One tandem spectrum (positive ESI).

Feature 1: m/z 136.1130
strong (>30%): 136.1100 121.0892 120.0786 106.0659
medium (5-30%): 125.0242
The ion is C9H14N+. (p = 1.00). Observed at 10.1 min.

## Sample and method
Source given for the study: Bryozoan and Tunicates
MS platform: maXis
Study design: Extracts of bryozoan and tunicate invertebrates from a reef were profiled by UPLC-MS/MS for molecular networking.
Preparation in this study: Invertebrate extracts analysed by UPLC-MS/MS on a maXis instrument.
Material: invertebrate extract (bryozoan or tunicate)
Method: UPLC-MS/MS, maXis
Data set: Moorea Reef Invertebrate Interactions UPLC MS/MS
Keywords: SILAC, Yeast
Accession: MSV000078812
